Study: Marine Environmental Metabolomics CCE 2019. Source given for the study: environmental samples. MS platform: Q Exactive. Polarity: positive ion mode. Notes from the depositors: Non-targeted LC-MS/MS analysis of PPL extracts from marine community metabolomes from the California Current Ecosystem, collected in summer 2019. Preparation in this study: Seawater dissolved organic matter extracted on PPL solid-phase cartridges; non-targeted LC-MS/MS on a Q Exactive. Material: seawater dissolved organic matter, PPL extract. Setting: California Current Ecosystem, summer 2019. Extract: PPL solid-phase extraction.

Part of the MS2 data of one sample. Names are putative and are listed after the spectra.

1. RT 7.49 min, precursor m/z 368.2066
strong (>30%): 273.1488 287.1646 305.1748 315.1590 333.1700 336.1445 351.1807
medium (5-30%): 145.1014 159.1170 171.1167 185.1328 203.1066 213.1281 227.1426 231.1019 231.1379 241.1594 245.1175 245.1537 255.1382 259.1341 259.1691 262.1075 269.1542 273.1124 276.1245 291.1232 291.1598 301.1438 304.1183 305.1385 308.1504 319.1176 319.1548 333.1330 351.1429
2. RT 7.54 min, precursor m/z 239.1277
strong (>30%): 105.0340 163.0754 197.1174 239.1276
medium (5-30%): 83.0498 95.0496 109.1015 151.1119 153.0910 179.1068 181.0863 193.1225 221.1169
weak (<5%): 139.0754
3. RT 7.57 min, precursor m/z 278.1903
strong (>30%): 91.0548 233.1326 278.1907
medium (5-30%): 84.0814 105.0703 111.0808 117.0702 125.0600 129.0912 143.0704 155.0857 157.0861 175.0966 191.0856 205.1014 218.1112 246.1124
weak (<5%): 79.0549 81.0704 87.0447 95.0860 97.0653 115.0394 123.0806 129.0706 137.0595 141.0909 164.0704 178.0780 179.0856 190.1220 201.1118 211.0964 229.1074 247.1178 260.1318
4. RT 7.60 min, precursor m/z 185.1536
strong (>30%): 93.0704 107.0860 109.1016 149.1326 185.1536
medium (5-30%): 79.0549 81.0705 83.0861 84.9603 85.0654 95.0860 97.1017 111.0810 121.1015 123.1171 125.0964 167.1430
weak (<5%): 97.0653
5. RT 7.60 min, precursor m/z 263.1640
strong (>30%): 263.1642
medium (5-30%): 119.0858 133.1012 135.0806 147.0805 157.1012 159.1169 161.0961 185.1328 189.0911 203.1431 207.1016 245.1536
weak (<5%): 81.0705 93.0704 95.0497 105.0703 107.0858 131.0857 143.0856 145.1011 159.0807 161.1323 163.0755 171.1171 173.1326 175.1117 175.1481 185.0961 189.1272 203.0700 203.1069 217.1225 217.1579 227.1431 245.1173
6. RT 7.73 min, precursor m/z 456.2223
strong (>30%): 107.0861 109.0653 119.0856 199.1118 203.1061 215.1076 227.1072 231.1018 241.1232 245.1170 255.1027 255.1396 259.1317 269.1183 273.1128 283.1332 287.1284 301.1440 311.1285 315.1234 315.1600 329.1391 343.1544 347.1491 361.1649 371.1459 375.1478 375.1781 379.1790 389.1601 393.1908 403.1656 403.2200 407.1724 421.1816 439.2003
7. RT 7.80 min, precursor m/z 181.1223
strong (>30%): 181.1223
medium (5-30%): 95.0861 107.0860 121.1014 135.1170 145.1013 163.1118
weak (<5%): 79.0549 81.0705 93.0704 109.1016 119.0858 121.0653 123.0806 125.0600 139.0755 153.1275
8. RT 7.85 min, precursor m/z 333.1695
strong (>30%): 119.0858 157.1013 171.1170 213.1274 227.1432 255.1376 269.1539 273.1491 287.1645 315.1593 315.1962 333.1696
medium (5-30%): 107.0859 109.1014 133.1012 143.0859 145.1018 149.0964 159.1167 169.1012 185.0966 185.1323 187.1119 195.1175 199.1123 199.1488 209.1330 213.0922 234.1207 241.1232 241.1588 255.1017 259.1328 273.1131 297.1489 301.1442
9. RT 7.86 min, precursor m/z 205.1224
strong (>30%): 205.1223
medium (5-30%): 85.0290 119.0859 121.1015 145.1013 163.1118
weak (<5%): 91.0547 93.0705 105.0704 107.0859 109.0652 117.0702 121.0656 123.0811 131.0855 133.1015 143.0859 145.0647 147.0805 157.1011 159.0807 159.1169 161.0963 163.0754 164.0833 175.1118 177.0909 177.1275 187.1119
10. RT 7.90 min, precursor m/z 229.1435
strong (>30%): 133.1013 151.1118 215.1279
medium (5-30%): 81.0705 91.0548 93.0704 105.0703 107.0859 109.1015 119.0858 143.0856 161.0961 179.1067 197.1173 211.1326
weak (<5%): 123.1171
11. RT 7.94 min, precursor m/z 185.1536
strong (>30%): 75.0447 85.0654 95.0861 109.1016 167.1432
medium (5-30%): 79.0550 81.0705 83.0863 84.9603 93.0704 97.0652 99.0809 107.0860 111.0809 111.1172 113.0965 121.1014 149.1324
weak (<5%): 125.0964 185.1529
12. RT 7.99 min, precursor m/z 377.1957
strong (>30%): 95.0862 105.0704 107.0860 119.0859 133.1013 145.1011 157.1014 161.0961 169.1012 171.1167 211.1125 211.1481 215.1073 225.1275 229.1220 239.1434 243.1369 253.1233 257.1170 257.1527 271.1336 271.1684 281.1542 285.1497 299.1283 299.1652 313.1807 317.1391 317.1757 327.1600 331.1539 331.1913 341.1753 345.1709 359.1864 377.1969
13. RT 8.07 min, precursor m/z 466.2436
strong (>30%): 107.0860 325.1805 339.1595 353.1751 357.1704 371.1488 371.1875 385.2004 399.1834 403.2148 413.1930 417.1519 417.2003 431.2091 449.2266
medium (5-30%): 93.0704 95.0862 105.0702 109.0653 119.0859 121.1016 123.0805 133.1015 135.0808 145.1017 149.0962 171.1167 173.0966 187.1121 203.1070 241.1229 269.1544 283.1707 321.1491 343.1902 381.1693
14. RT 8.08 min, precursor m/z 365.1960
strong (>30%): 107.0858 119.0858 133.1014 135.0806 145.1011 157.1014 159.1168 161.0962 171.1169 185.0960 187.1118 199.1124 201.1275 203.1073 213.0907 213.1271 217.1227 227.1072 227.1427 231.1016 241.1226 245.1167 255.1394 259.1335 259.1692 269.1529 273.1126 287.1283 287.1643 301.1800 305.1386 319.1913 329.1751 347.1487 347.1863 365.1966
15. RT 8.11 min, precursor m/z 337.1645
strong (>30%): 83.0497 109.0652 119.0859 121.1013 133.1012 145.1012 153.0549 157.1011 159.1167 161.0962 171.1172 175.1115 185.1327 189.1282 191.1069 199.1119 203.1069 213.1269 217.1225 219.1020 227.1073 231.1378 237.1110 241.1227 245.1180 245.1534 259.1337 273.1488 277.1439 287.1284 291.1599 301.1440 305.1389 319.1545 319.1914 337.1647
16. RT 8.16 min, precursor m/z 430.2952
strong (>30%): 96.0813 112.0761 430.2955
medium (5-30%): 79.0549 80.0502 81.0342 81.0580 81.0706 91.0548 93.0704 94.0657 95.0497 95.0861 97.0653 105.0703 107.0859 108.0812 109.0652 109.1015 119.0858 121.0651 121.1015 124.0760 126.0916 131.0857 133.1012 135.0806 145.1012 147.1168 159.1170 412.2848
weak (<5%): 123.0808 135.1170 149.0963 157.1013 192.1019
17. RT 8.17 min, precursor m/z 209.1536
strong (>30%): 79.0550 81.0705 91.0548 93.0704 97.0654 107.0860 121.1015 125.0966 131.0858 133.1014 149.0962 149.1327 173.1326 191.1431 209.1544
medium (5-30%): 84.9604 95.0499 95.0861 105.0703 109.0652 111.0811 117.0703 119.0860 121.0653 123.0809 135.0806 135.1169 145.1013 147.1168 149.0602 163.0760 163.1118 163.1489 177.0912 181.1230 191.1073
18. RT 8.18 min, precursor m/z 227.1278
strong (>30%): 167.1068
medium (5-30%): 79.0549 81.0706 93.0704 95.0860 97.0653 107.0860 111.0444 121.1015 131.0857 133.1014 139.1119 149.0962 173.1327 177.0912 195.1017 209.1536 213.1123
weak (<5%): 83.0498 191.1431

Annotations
1 (368.2066): Ion formula C19H30NO6+; adduct and structure open.
Peak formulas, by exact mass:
145.1014 C11H13+
159.1170 C12H15+
171.1167 C13H15+
185.1328 C14H17+
203.1066 C13H15O2+
241.1594 C17H21O+
245.1537 C16H21O2+
255.1382 C17H19O2+
259.1341 C16H19O3+
269.1542 C18H21O2+
273.1124 C16H17O4+
273.1488 C17H21O3+
287.1646 C18H23O3+
291.1232 C16H19O5+
291.1598 C17H23O4+
301.1438 C18H21O4+
308.1504 C16H22NO5+
319.1548 C18H23O5+
333.1700 C19H25O5+
351.1807 C19H27O6+
2 (239.1277): Ion C13H19O4+, likely [M+H]+ of C13H18O4; structure open. Likely class: Benzene and substituted derivatives.
Peak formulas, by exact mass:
83.0498 C5H7O+
95.0496 C6H7O+
105.0340 C7H5O+
109.1015 C8H13+
139.0754 C8H11O2+
151.1119 C10H15O+
153.0910 C9H13O2+
163.0754 C10H11O2+
179.1068 C11H15O2+
181.0863 C10H13O3+
193.1225 C12H17O2+
197.1174 C11H17O3+
239.1276 C13H19O4+ (precursor)
3 (278.1903): Ion formula C20H24N+; adduct and structure open.
Peak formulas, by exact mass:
79.0549 C6H7+
81.0704 C6H9+
84.0814 C5H10N+
91.0548 C7H7+
95.0860 C7H11+
105.0703 C8H9+
117.0702 C9H9+
129.0706 C10H9+
155.0857 C12H11+
179.0856 C14H11+
191.0856 C15H11+
205.1014 C16H13+
233.1326 C18H17+
278.1907 C20H24N+ (precursor)
4 (185.1536): Ion C11H21O2+, likely [M+H]+ of C11H20O2; structure open.
Peak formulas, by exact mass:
79.0549 C6H7+
81.0705 C6H9+
83.0861 C6H11+
85.0654 C5H9O+
93.0704 C7H9+
95.0860 C7H11+
97.0653 C6H9O+
97.1017 C7H13+
107.0860 C8H11+
109.1016 C8H13+
111.0810 C7H11O+
121.1015 C9H13+
123.1171 C9H15+
125.0964 C8H13O+
149.1326 C11H17+
167.1430 C11H19O+
185.1536 C11H21O2+ (precursor)
5 (263.1640): Ion formula C16H23O3+; adduct and structure open.
Peak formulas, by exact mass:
81.0705 C6H9+
93.0704 C7H9+
95.0497 C6H7O+
105.0703 C8H9+
107.0858 C8H11+
119.0858 C9H11+
131.0857 C10H11+
133.1012 C10H13+
135.0806 C9H11O+
143.0856 C11H11+
145.1011 C11H13+
147.0805 C10H11O+
157.1012 C12H13+
159.0807 C11H11O+
159.1169 C12H15+
161.0961 C11H13O+
161.1323 C12H17+
163.0755 C10H11O2+
171.1171 C13H15+
173.1326 C13H17+
175.1117 C12H15O+
175.1481 C13H19+
185.0961 C13H13O+
185.1328 C14H17+
189.0911 C12H13O2+
189.1272 C13H17O+
203.1069 C13H15O2+
203.1431 C14H19O+
207.1016 C12H15O3+
217.1225 C14H17O2+
227.1431 C16H19O+
245.1536 C16H21O2+
263.1642 C16H23O3+ (precursor)
6 (456.2223): Ion C22H34NO9+, likely [M+NH4]+ of C22H30O9; structure open.
Peak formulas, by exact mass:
107.0861 C8H11+
109.0653 C7H9O+
119.0856 C9H11+
199.1118 C14H15O+
215.1076 C14H15O2+
227.1072 C15H15O2+
231.1018 C14H15O3+
241.1232 C16H17O2+
311.1285 C19H19O4+
315.1600 C19H23O4+
329.1391 C19H21O5+
343.1544 C20H23O5+
361.1649 C20H25O6+
389.1601 C21H25O7+
407.1724 C21H27O8+
7 (181.1223): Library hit: Dihydroactinidiolide; C11H16O2; [M+H]+; CC1(C)CCCC2(C)OC(=O)C=C12. Belongs to Organoheterocyclic compounds / Benzofurans.
Peak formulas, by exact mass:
79.0549 C6H7+
81.0705 C6H9+
93.0704 C7H9+
95.0861 C7H11+
107.0860 C8H11+
109.1016 C8H13+
119.0858 C9H11+
121.0653 C8H9O+
121.1014 C9H13+
123.0806 C8H11O+
125.0600 C7H9O2+
135.1170 C10H15+
139.0755 C8H11O2+
145.1013 C11H13+
153.1275 C10H17O+
163.1118 C11H15O+
181.1223 C11H17O2+ (precursor)
8 (333.1695): Ion formula C19H25O5+; adduct and structure open.
Peak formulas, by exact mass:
107.0859 C8H11+
109.1014 C8H13+
119.0858 C9H11+
133.1012 C10H13+
143.0859 C11H11+
145.1018 C11H13+
149.0964 C10H13O+
157.1013 C12H13+
159.1167 C12H15+
169.1012 C13H13+
171.1170 C13H15+
185.0966 C13H13O+
185.1323 C14H17+
187.1119 C13H15O+
195.1175 C15H15+
199.1123 C14H15O+
199.1488 C15H19+
209.1330 C16H17+
213.0922 C14H13O2+
213.1274 C15H17O+
227.1432 C16H19O+
241.1232 C16H17O2+
241.1588 C17H21O+
255.1017 C16H15O3+
269.1539 C18H21O2+
273.1131 C16H17O4+
273.1491 C17H21O3+
287.1645 C18H23O3+
297.1489 C19H21O3+
301.1442 C18H21O4+
333.1696 C19H25O5+ (precursor)
9 (205.1224): Ion formula C13H17O2+; adduct and structure open.
Peak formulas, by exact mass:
85.0290 C4H5O2+
91.0547 C7H7+
93.0705 C7H9+
105.0704 C8H9+
107.0859 C8H11+
109.0652 C7H9O+
117.0702 C9H9+
119.0859 C9H11+
121.0656 C8H9O+
121.1015 C9H13+
123.0811 C8H11O+
131.0855 C10H11+
133.1015 C10H13+
143.0859 C11H11+
145.0647 C10H9O+
145.1013 C11H13+
147.0805 C10H11O+
157.1011 C12H13+
159.0807 C11H11O+
159.1169 C12H15+
161.0963 C11H13O+
163.0754 C10H11O2+
163.1118 C11H15O+
175.1118 C12H15O+
177.0909 C11H13O2+
177.1275 C12H17O+
187.1119 C13H15O+
205.1223 C13H17O2+ (precursor)
10 (229.1435): Ion C12H21O4+, likely [M+H]+ of C12H20O4; structure open.
Peak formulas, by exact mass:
81.0705 C6H9+
91.0548 C7H7+
93.0704 C7H9+
105.0703 C8H9+
107.0859 C8H11+
109.1015 C8H13+
119.0858 C9H11+
123.1171 C9H15+
133.1013 C10H13+
143.0856 C11H11+
151.1118 C10H15O+
161.0961 C11H13O+
179.1067 C11H15O2+
197.1173 C11H17O3+
215.1279 C11H19O4+
11 (185.1536): Ion C11H21O2+, likely [M+H]+ of C11H20O2; structure open.
Peak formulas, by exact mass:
75.0447 C3H7O2+
79.0550 C6H7+
81.0705 C6H9+
83.0863 C6H11+
85.0654 C5H9O+
93.0704 C7H9+
95.0861 C7H11+
97.0652 C6H9O+
99.0809 C6H11O+
107.0860 C8H11+
109.1016 C8H13+
111.0809 C7H11O+
111.1172 C8H15+
113.0965 C7H13O+
121.1014 C9H13+
125.0964 C8H13O+
149.1324 C11H17+
167.1432 C11H19O+
185.1529 C11H21O2+ (precursor)
12 (377.1957): Ion formula C21H29O6+; adduct and structure open.
Peak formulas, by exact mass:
95.0862 C7H11+
105.0704 C8H9+
107.0860 C8H11+
119.0859 C9H11+
133.1013 C10H13+
145.1011 C11H13+
157.1014 C12H13+
161.0961 C11H13O+
169.1012 C13H13+
171.1167 C13H15+
211.1125 C15H15O+
211.1481 C16H19+
215.1073 C14H15O2+
225.1275 C16H17O+
239.1434 C17H19O+
271.1336 C17H19O3+
281.1542 C19H21O2+
285.1497 C18H21O3+
299.1283 C18H19O4+
299.1652 C19H23O3+
313.1807 C20H25O3+
317.1391 C18H21O5+
317.1757 C19H25O4+
327.1600 C20H23O4+
331.1913 C20H27O4+
341.1753 C21H25O4+
345.1709 C20H25O5+
359.1864 C21H27O5+
377.1969 C21H29O6+ (precursor)
13 (466.2436): Ion C24H36NO8+, likely [M+NH4]+ of C24H32O8; structure open.
Structure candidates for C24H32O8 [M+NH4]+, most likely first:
6-Hydroxychrolactomycin, C=C1C(=O)C2(OC)C(=O)OC34CC(C)C(C(=O)O)=CC3CCCC(C)C(O)C(C)C1OC24 (10%)
something else (90%)
Peak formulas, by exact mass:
93.0704 C7H9+
95.0862 C7H11+
105.0702 C8H9+
107.0860 C8H11+
109.0653 C7H9O+
119.0859 C9H11+
121.1016 C9H13+
123.0805 C8H11O+
133.1015 C10H13+
135.0808 C9H11O+
145.1017 C11H13+
149.0962 C10H13O+
171.1167 C13H15+
187.1121 C13H15O+
203.1070 C13H15O2+
241.1229 C16H17O2+
269.1544 C18H21O2+
283.1707 C19H23O2+
321.1491 C21H21O3+
325.1805 C21H25O3+
339.1595 C21H23O4+
353.1751 C22H25O4+
357.1704 C21H25O5+
371.1875 C22H27O5+
431.2091 C24H31O7+
14 (365.1960): Ion C20H29O6+, likely [M+H]+ of C20H28O6; structure open.
Peak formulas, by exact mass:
107.0858 C8H11+
119.0858 C9H11+
133.1014 C10H13+
135.0806 C9H11O+
145.1011 C11H13+
157.1014 C12H13+
159.1168 C12H15+
161.0962 C11H13O+
171.1169 C13H15+
185.0960 C13H13O+
187.1118 C13H15O+
199.1124 C14H15O+
201.1275 C14H17O+
203.1073 C13H15O2+
217.1227 C14H17O2+
231.1016 C14H15O3+
255.1394 C17H19O2+
259.1335 C16H19O3+
287.1283 C17H19O4+
287.1643 C18H23O3+
301.1800 C19H25O3+
305.1386 C17H21O5+
319.1913 C19H27O4+
329.1751 C20H25O4+
347.1863 C20H27O5+
365.1966 C20H29O6+ (precursor)
15 (337.1645): Ion formula C18H25O6+; adduct and structure open.
Peak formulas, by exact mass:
83.0497 C5H7O+
109.0652 C7H9O+
119.0859 C9H11+
121.1013 C9H13+
133.1012 C10H13+
145.1012 C11H13+
153.0549 C8H9O3+
157.1011 C12H13+
159.1167 C12H15+
161.0962 C11H13O+
171.1172 C13H15+
175.1115 C12H15O+
185.1327 C14H17+
189.1282 C13H17O+
191.1069 C12H15O2+
199.1119 C14H15O+
203.1069 C13H15O2+
217.1225 C14H17O2+
219.1020 C13H15O3+
227.1073 C15H15O2+
241.1227 C16H17O2+
245.1180 C15H17O3+
259.1337 C16H19O3+
273.1488 C17H21O3+
277.1439 C16H21O4+
287.1284 C17H19O4+
291.1599 C17H23O4+
301.1440 C18H21O4+
305.1389 C17H21O5+
319.1545 C18H23O5+
337.1647 C18H25O6+ (precursor)
16 (430.2952): Ion formula C26H40NO4+; adduct and structure open.
Peak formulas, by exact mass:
79.0549 C6H7+
80.0502 C5H6N+
81.0342 C5H5O+
81.0706 C6H9+
91.0548 C7H7+
93.0704 C7H9+
94.0657 C6H8N+
95.0497 C6H7O+
95.0861 C7H11+
96.0813 C6H10N+
97.0653 C6H9O+
105.0703 C8H9+
107.0859 C8H11+
108.0812 C7H10N+
109.0652 C7H9O+
109.1015 C8H13+
112.0761 C6H10NO+
119.0858 C9H11+
121.0651 C8H9O+
121.1015 C9H13+
123.0808 C8H11O+
124.0760 C7H10NO+
126.0916 C7H12NO+
131.0857 C10H11+
133.1012 C10H13+
135.0806 C9H11O+
135.1170 C10H15+
145.1012 C11H13+
147.1168 C11H15+
149.0963 C10H13O+
157.1013 C12H13+
159.1170 C12H15+
192.1019 C11H14NO2+
430.2955 C26H40NO4+ (precursor)
17 (209.1536): Ion formula C13H21O2+; adduct and structure open.
Peak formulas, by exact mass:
79.0550 C6H7+
81.0705 C6H9+
91.0548 C7H7+
93.0704 C7H9+
95.0499 C6H7O+
95.0861 C7H11+
97.0654 C6H9O+
105.0703 C8H9+
107.0860 C8H11+
109.0652 C7H9O+
111.0811 C7H11O+
119.0860 C9H11+
121.0653 C8H9O+
121.1015 C9H13+
123.0809 C8H11O+
125.0966 C8H13O+
131.0858 C10H11+
133.1014 C10H13+
135.0806 C9H11O+
135.1169 C10H15+
145.1013 C11H13+
147.1168 C11H15+
149.0962 C10H13O+
149.1327 C11H17+
163.1118 C11H15O+
163.1489 C12H19+
173.1326 C13H17+
181.1230 C11H17O2+
191.1431 C13H19O+
209.1544 C13H21O2+ (precursor)
18 (227.1278): Ion C12H19O4+, likely [M+H]+ of C12H18O4; structure open.
Peak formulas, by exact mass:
79.0549 C6H7+
81.0706 C6H9+
83.0498 C5H7O+
93.0704 C7H9+
95.0860 C7H11+
97.0653 C6H9O+
107.0860 C8H11+
111.0444 C6H7O2+
121.1015 C9H13+
131.0857 C10H11+
133.1014 C10H13+
139.1119 C9H15O+
149.0962 C10H13O+
167.1068 C10H15O2+
177.0912 C11H13O2+
195.1017 C11H15O3+
213.1123 C11H17O4+
